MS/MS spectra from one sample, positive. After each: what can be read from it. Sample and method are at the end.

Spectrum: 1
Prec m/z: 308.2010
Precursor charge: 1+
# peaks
81.0700 [3]
88.0758 [3]
91.0542 [16] C7H7+
93.0699 [3]
100.0757 [100] C5H10NO+
105.0699 [4] C8H9+
107.0854 [4]
119.0855 [4]
128.0619 [4]
132.0654 [5]
143.0855 [45] C11H11+
161.0961 [4]
181.1011 [5] C14H13+
273.1483 [3]
290.1813 [4]
308.1999 [39] C21H26NO+ precursor
ID: Ion formula C21H26NO+; adduct and structure open. Estimated probability 1.00. Observed at 7.6 min.
Candidates for C21H27NO2 [M+H-H2O]+, with the chance of each: CCC(=O)N(C)CC(C)C(O)(Cc1ccccc1)c1ccccc1, p=0.04; 3-methyl-4-morpholin-4-yl-1,2-diphenylbutan-2-ol, CC(CN1CCOCC1)C(O)(Cc1ccccc1)c1ccccc1, p=0.03; Norpropoxyphene, CCC(=O)OC(Cc1ccccc1)(c1ccccc1)C(C)CNC, p=0.03; something else, p=0.90

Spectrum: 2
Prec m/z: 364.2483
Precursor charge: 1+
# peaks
81.0700 [9] C6H9+
93.0699 [9] C7H9+
95.0491 [6] C6H7O+
95.0855 [9] C7H11+
105.0700 [7] C8H9+
107.0855 [10] C8H11+
109.1012 [7] C8H13+
119.0855 [8] C9H11+
121.1012 [7]
133.1013 [7]
135.0802 [9]
145.1012 [7]
163.1117 [9] C11H15O+
177.1272 [6] C12H17O+
191.1429 [6] C13H19O+
261.2214 [14] C18H29O+
289.2162 [100] C19H29O2+
301.1800 [7] C19H25O3+
311.1642 [8]
329.1746 [17]
346.2388 [7]
347.1859 [16]
ID: Ion formula C21H34NO4+; adduct and structure open. Estimated probability 1.00. Observed at 7.6 min.

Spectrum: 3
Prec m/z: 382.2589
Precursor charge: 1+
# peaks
81.0700 [10] C6H9+
85.0284 [13] C4H5O2+
93.0699 [10] C7H9+
95.0854 [12] C7H11+
107.0855 [15] C8H11+
109.0648 [13] C7H9O+
109.1012 [25] C8H13+
119.0855 [12] C9H11+
121.1011 [10]
203.1063 [12] C13H15O2+
241.9938 [18]
243.9916 [18]
258.0125 [14]
260.0103 [16]
261.2212 [12] C18H29O+
289.2162 [100] C19H29O2+
322.9099 [45]
329.1744 [14]
339.9365 [18]
347.1855 [23]
364.2488 [27] C21H34NO4+
382.2627 [16] C21H36NO5+ precursor
ID: Ion formula C21H36NO5+; adduct and structure open. Estimated probability 1.00. Observed at 7.6 min.

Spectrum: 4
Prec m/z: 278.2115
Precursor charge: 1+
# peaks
91.0542 [24] C7H7+
97.1012 [3]
105.0699 [8] C8H9+
114.1277 [3]
117.0698 [12] C9H9+
120.0807 [17] C8H10N+
131.0854 [7] C10H11+
218.1903 [100] C15H24N+
261.1483 [3]
278.2114 [7] C17H28NO2+ precursor
ID: C17H28NO2+; most likely C17H27NO2 as [M+H]+. No structure assigned. Estimated probability 0.97. Observed at 7.6 min.
Candidates for C17H27NO2 [M+H]+, with the chance of each: CCCCCCC(O)C(Cc1ccccc1)NC(C)=O (in silico), p=0.12; something else, p=0.88

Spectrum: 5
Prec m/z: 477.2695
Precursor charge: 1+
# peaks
81.0700 [100] C6H9+
85.0648 [56] C5H9O+
93.0698 [23] C7H9+
95.0855 [72] C7H11+
99.0804 [92] C6H11O+
101.0597 [33] C5H9O2+
105.0698 [35] C8H9+
107.0855 [24] C8H11+
119.0855 [44] C9H11+
121.1011 [40]
131.0855 [27] C10H11+
133.1011 [28]
135.1167 [33] C10H15+
145.1011 [31]
165.0909 [25] C10H13O2+
201.1635 [95] C15H21+
229.1586 [38] C16H21O+
237.1848 [26] C15H25O2+
247.1692 [33] C16H23O2+
279.1953 [36] C17H27O3+
297.2060 [44] C17H29O4+
339.2166 [35] C19H31O5+
ID: C23H41O10+; most likely C23H40O10 as [M+H]+. No structure assigned. Estimated probability 0.91. Observed at 7.6 min.

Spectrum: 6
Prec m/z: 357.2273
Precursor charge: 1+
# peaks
79.0544 [23] C6H7+
81.0700 [100] C6H9+
85.0649 [66] C5H9O+
93.0699 [29] C7H9+
95.0855 [57] C7H11+
99.0804 [87] C6H11O+
101.0597 [36] C5H9O2+
105.0699 [34] C8H9+
107.0855 [31] C8H11+
119.0855 [41] C9H11+
121.1011 [42]
131.0855 [30] C10H11+
133.1011 [30]
135.1168 [35] C10H15+
145.1011 [35]
201.1636 [81]
229.1588 [30] C16H21O+
237.1849 [27] C15H25O2+
247.1693 [23] C16H23O2+
279.1955 [34] C17H27O3+
297.2064 [41] C17H29O4+
339.2180 [24]
ID: Ion formula C19H33O6+; adduct and structure open. Estimated probability 0.94. Observed at 7.6 min.

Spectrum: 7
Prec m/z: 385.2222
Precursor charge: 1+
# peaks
81.0700 [88] C6H9+
85.0648 [37] C5H9O+
93.0699 [42] C7H9+
95.0855 [100] C7H11+
99.0804 [51] C6H11O+
105.0698 [34] C8H9+
107.0855 [51] C8H11+
109.0648 [30] C7H9O+
109.1013 [44] C8H13+
119.0856 [53] C9H11+
121.1011 [60]
123.0804 [28]
131.0854 [36] C10H11+
133.1012 [42]
135.0807 [31]
135.1168 [42] C10H15+
145.1011 [36]
149.0959 [31] C10H13O+
159.1168 [29] C12H15+
201.1637 [52] C15H21+
247.1693 [29] C16H23O2+
325.2023 [41]
ID: C20H33O7+; most likely C20H32O7 as [M+H]+. No structure assigned. Estimated probability 0.95. Observed at 7.7 min.

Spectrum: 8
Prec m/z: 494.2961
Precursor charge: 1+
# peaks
81.0700 [90] C6H9+
85.0649 [54] C5H9O+
95.0855 [65] C7H11+
99.0804 [94] C6H11O+
101.0597 [34] C5H9O2+
105.0699 [30] C8H9+
119.0855 [35] C9H11+
121.1011 [36]
131.0855 [22] C10H11+
135.1167 [28] C10H15+
145.1012 [26]
165.0910 [27] C10H13O2+
201.1636 [100] C15H21+
219.1743 [24] C15H23O+
229.1587 [38] C16H21O+
237.1850 [26] C15H25O2+
247.1693 [37] C16H23O2+
279.1954 [53]
297.2060 [64] C17H29O4+
325.2009 [39]
339.2166 [75]
357.2272 [36] C19H33O6+
ID: C23H44NO10+; most likely C23H40O10 as [M+NH4]+. No structure assigned. Estimated probability 0.93. Observed at 7.7 min.

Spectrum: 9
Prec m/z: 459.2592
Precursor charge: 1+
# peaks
81.0701 [100] C6H9+
93.0699 [48] C7H9+
95.0492 [44] C6H7O+
95.0856 [62] C7H11+
97.0649 [31] C6H9O+
99.0805 [83] C6H11O+
105.0699 [50] C8H9+
107.0856 [48] C8H11+
109.0649 [38] C7H9O+
109.1013 [45] C8H13+
119.0855 [51] C9H11+
121.1012 [58]
123.0804 [30]
131.0857 [32] C10H11+
133.1013 [48]
135.0803 [38]
145.1012 [51]
149.0962 [35] C10H13O+
159.1170 [34] C12H15+
161.0961 [32] C11H13O+
163.1118 [30] C11H15O+
201.1638 [44] C15H21+
ID: Tentative composition C23H39O9+. Estimated probability 0.84. Observed at 7.7 min.

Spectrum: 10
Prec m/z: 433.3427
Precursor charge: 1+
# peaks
81.0700 [28] C6H9+
93.0699 [21] C7H9+
95.0492 [21] C6H7O+
95.0855 [32] C7H11+
105.0698 [19] C8H9+
107.0855 [53] C8H11+
109.0648 [25] C7H9O+
109.1012 [25] C8H13+
114.0914 [62] C6H12NO+
119.0855 [24] C9H11+
121.1012 [24]
123.0804 [21]
131.1179 [27] C6H15N2O+
133.1010 [22]
135.0804 [19]
145.1012 [24]
147.1127 [100] C6H15N2O2+
149.0960 [19] C10H13O+
159.1167 [22] C12H15+
215.1755 [87] C11H23N2O2+
365.2798 [38] C21H37N2O3+
433.3428 [96] C26H45N2O3+ precursor
ID: Ion formula C26H45N2O3+; adduct and structure open. Another ion of the same compound would help confirm this. Estimated probability 0.94. Observed at 7.7 min.

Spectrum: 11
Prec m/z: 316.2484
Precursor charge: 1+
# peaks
81.0700 [5] C6H9+
147.1167 [6] C11H15+
182.1539 [16] C11H20NO+
200.1644 [14] C11H22NO2+
218.1751 [23] C11H24NO3+
280.2271 [14] C17H30NO2+
298.2376 [100] C17H32NO3+
316.2512 [5] C17H34NO4+ precursor
ID: Ion formula C17H34NO4+; adduct and structure open. Estimated probability 1.00. Observed at 7.7 min.

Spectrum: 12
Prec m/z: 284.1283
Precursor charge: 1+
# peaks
79.0544 [6] C6H7+
91.0543 [100] C7H7+
94.0652 [9] C6H8N+
103.0542 [27] C8H7+
106.0652 [8] C7H8N+
107.0491 [24] C7H7O+
107.0855 [5] C8H11+
109.1012 [12] C8H13+
115.0543 [11] C9H7+
123.0804 [12]
131.0491 [96] C9H7O+
136.0757 [20] C8H10NO+
165.0700 [10] C13H9+
166.0778 [28] C13H10+•
179.0854 [20] C14H11+
181.1011 [83] C14H13+
196.1120 [6] C14H14N+
207.1378 [6]
224.1071 [13] C15H14NO+
231.1381 [5]
242.1176 [13] C15H16NO2+
249.1488 [7]
ID: C17H18NO3+; most likely C17H17NO3 as [M+H]+. No structure assigned. Estimated probability 0.94. Observed at 7.7 min.

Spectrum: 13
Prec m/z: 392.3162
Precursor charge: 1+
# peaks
81.0700 [16] C6H9+
86.0601 [6] C4H8NO+
87.0441 [13] C4H7O2+
91.0542 [4] C7H7+
93.0699 [10] C7H9+
95.0855 [27] C7H11+
104.0706 [59] C4H10NO2+
105.0699 [19] C8H9+
107.0855 [20] C8H11+
109.1012 [25] C8H13+
116.0706 [5]
119.0855 [17] C9H11+
121.1011 [10]
123.1167 [12] C9H15+
133.1011 [16]
147.1167 [35] C11H15+
161.1325 [10] C12H17+
170.1175 [4]
172.1331 [70]
203.1794 [12] C15H23+
374.3055 [7]
392.3159 [100] C24H42NO3+ precursor
ID: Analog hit: a known compound | CC(NCCCC(=O)O)C1CCC2C3CCC4CC(O)CCC4(C)C3CCC12C | [M+H]+ | delta -14.0157 | -CH2. (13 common, 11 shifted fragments) That gives C24H41NO3 ([M+H]+). The scaffold is a hypothesis. Observed at 7.7 min.

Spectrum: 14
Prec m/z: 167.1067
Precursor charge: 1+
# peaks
79.0544 [3] C6H7+
81.0700 [5] C6H9+
84.9598 [4]
91.0542 [2] C7H7+
93.0699 [10] C7H9+
95.0855 [5] C7H11+
97.0284 [2] C5H5O2+
97.0648 [2] C6H9O+
105.0699 [2] C8H9+
107.0855 [5] C8H11+
109.0648 [2] C7H9O+
111.0441 [2] C6H7O2+
121.0649 [2] C8H9O+
121.1012 [36]
123.0805 [2]
123.1168 [4] C9H15+
125.0597 [3] C7H9O2+
125.0961 [2] C8H13O+
131.0855 [5] C10H11+
139.1117 [9] C9H15O+
149.0961 [21] C10H13O+
167.1067 [100] C10H15O2+ precursor
ID: Ion formula C10H15O2+; adduct and structure open. Estimated probability 1.00. Observed at 7.7 min.

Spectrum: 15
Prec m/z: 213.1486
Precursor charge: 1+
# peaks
75.0443 [100] C3H7O2+
93.0699 [4]
95.0855 [4]
107.0856 [10] C8H11+
109.1012 [3]
111.0805 [3]
121.1012 [16]
139.1118 [47] C9H15O+
149.0962 [10] C10H13O+
153.0911 [6] C9H13O2+
181.1223 [7] C11H17O2+
213.1484 [14] C12H21O3+ precursor
ID: Ion formula C12H21O3+; adduct and structure open. Estimated probability 1.00. Observed at 7.8 min.

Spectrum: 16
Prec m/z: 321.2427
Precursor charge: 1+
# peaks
81.0701 [14] C6H9+
83.0493 [14] C5H7O+
85.0649 [16] C5H9O+
93.0699 [17] C7H9+
95.0855 [38] C7H11+
101.0597 [20] C5H9O2+
107.0856 [24] C8H11+
109.0648 [14] C7H9O+
109.1012 [19] C8H13+
111.0804 [16] C7H11O+
119.0855 [14] C9H11+
121.1012 [24]
135.1168 [21] C10H15+
139.1117 [48] C9H15O+
145.1012 [18]
149.0962 [14] C10H13O+
163.1118 [18] C11H15O+
165.1274 [33] C11H17O+
303.1580 [15]
303.1947 [16]
303.2308 [38] C20H31O2+
321.2418 [100] C20H33O3+ precursor
ID: C20H33O3+; most likely C20H32O3 as [M+H]+. No structure assigned. Estimated probability 0.81. Observed at 7.8 min.
Candidates for C20H32O3 [M+H]+, with the chance of each: CC1=C(CCC(C)CC(=O)O)C2(C)CCCC(C)(C)C2C(=O)C1, p=0.06; something else, p=0.94

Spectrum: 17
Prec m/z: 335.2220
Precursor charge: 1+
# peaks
81.0701 [41] C6H9+
93.0699 [45] C7H9+
95.0855 [50] C7H11+
99.0441 [37]
107.0856 [60] C8H11+
109.0648 [43] C7H9O+
109.1012 [64]
119.0855 [50] C9H11+
121.1011 [41]
123.0804 [40]
133.1012 [58]
145.1012 [44]
147.1168 [52] C11H15+
149.0962 [37] C10H13O+
159.1168 [52] C12H15+
189.1274 [44] C13H17O+
269.1899 [44]
275.2004 [100] C18H27O2+
299.2007 [70] C20H27O2+
317.1747 [40]
317.2115 [64] C20H29O3+
335.2216 [65] C20H31O4+ precursor
ID: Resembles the [M+H-H2O]+ spectrum of Dihydroartemisinin (CC1CCC2C(C)C(O)OC3OC4(C)CCC1C32OO4, m/z 267.1591); the precursor differs by +C5H8. (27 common, 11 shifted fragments) That gives C20H31O4+. The link is tentative. Observed at 7.8 min.

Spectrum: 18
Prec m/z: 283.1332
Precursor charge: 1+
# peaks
81.0700 [5] C6H9+
93.0699 [4] C7H9+
95.0491 [4] C6H7O+
95.0855 [13] C7H11+
105.0699 [3] C8H9+
107.0855 [2] C8H11+
109.1012 [4] C8H13+
121.1011 [2]
123.0804 [9]
139.0754 [2] C8H11O2+
145.0647 [5] C10H9O+
145.1012 [2]
157.0648 [6] C11H9O+
161.0597 [19] C10H9O2+
187.0389 [6] C11H7O3+
219.1168 [2] C17H15+
223.1124 [5] C16H15O+
229.1016 [2] C18H13+
237.1272 [7] C17H17O+
247.1118 [8] C18H15O+
265.1221 [4] C18H17O2+
283.1327 [100] C18H19O3+ precursor
ID: Ion formula C18H19O3+; adduct and structure open. Estimated probability 0.99. Observed at 7.8 min.

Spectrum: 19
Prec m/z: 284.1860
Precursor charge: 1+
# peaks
107.0855 [4] C8H11+
119.0855 [5] C9H11+
123.1168 [4] C9H15+
133.0647 [4] C9H9O+
145.1011 [15]
147.1168 [22] C11H15+
171.1168 [5] C13H15+
189.1273 [100] C13H17O+
ID: Ion formula C15H26NO4+; adduct and structure open. Estimated probability 1.00. Observed at 7.8 min.

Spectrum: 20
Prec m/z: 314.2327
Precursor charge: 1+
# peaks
85.0285 [100] C4H5O2+
153.1274 [17] C10H17O+
171.1380 [9] C10H19O2+
255.1591 [22] C14H23O4+
314.2327 [39] C17H32NO4+ precursor
ID: Lipid: CAR 10:1 (C17H31NO4, [M+H]+). Observed at 7.8 min.

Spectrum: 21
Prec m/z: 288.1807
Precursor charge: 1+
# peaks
76.0395 [100] C2H6NO2+
81.0700 [35] C6H9+
83.0856 [17] C6H11+
93.0699 [32] C7H9+
95.0493 [14] C6H7O+
95.0855 [47] C7H11+
97.0647 [16] C6H9O+
105.0701 [13] C8H9+
107.0856 [32] C8H11+
109.1012 [27] C8H13+
111.0803 [14] C7H11O+
119.0855 [13] C9H11+
121.1012 [19]
133.1013 [15]
149.1325 [60] C11H17+
177.1273 [22] C12H17O+
181.0856 [13]
239.1281 [39] C13H19O4+
246.0947 [18]
252.2321 [25]
253.1435 [24] C14H21O4+
253.1794 [14]
ID: C14H26NO5+; most likely C14H25NO5 as [M+H]+. No structure assigned. Estimated probability 0.95. Observed at 7.9 min.
Candidates for C14H25NO5 [M+H]+, with the chance of each: O=C(O)CCCCCCCCCCC(=O)NCC(=O)O (in silico), p=0.16; something else, p=0.84

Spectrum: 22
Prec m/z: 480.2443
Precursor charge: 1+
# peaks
83.0493 [100] C5H7O+
87.0442 [62] C4H7O2+
101.0598 [40] C5H9O2+
105.0547 [15] C4H9O3+
155.0703 [94] C8H11O3+
169.0860 [48] C9H13O3+
173.0810 [37] C8H13O4+
187.0965 [16] C9H15O4+
191.0915 [20] C8H15O5+
205.1066 [5] C9H17O5+
241.1062 [5] C12H17O5+
255.1225 [9] C13H19O5+
259.1176 [17] C12H19O6+
273.1332 [20] C13H21O6+
277.1282 [10] C12H21O7+
291.1438 [9] C13H23O7+
359.1704 [7] C17H27O8+
377.1803 [5] C17H29O9+
ID: C21H38NO11+; most likely C21H34O11 as [M+NH4]+. No structure assigned. Class: Carboxylic acids and derivatives. Estimated probability 1.00. Observed at 7.9 min.

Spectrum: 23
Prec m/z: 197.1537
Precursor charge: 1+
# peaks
81.0700 [27] C6H9+
83.0857 [38] C6H11+
93.0699 [8] C7H9+
95.0855 [62] C7H11+
97.1013 [7] C7H13+
105.0699 [7] C8H9+
107.0855 [12] C8H11+
109.1012 [22] C8H13+
121.1011 [9]
123.0804 [33]
133.1012 [12]
135.1168 [14] C10H15+
137.0962 [15] C9H13O+
137.1325 [100] C10H17+
139.1117 [8] C9H15O+
141.0909 [36] C8H13O2+
151.1479 [8] C11H19+
155.1430 [90] C10H19O+
161.0961 [9]
169.1587 [8] C11H21O+
179.1066 [26]
197.1535 [17] C12H21O2+ precursor
ID: Ion formula C12H21O2+; adduct and structure open. Estimated probability 1.00. Observed at 7.9 min.

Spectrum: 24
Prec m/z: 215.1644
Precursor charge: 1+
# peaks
81.0700 [6] C6H9+
83.0856 [8] C6H11+
95.0855 [15] C7H11+
113.0960 [5] C7H13O+
123.0804 [8]
137.1325 [42] C10H17+
139.1117 [3]
141.0909 [14] C8H13O2+
151.1481 [6] C11H19+
155.1430 [100] C10H19O+
169.1586 [20] C11H21O+
197.1535 [57] C12H21O2+
ID: C12H23O3+; most likely C12H22O3 as [M+H]+. No structure assigned. Estimated probability 0.97. Observed at 7.9 min.

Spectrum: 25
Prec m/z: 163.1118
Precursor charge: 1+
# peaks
79.0544 [9] C6H7+
81.0700 [6] C6H9+
83.0492 [3] C5H7O+
91.0542 [10] C7H7+
93.0699 [22] C7H9+
95.0491 [8] C6H7O+
95.0857 [3] C7H11+
105.0335 [2] C7H5O+
105.0699 [14] C8H9+
107.0491 [7] C7H7O+
107.0855 [48] C8H11+
115.0543 [2] C9H7+
117.0699 [12] C9H9+
119.0855 [8] C9H11+
121.0647 [11] C8H9O+
121.1012 [26]
130.0778 [4]
135.0804 [20]
135.1167 [34] C10H15+
145.0649 [10]
145.1012 [41]
163.1117 [100] C11H15O+ precursor
ID: Ion formula C11H15O+; adduct and structure open. Estimated probability 1.00. Observed at 7.9 min.

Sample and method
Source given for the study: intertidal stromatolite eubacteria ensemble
Instrument: Q Exactive
Sample metadata: method: C18 reverse phase, positive ESI, Q Exactive; extract: methanol (100%); setting: stromatolite barrage pool; material: pool water (dissolved organic matter); site: S7
Title: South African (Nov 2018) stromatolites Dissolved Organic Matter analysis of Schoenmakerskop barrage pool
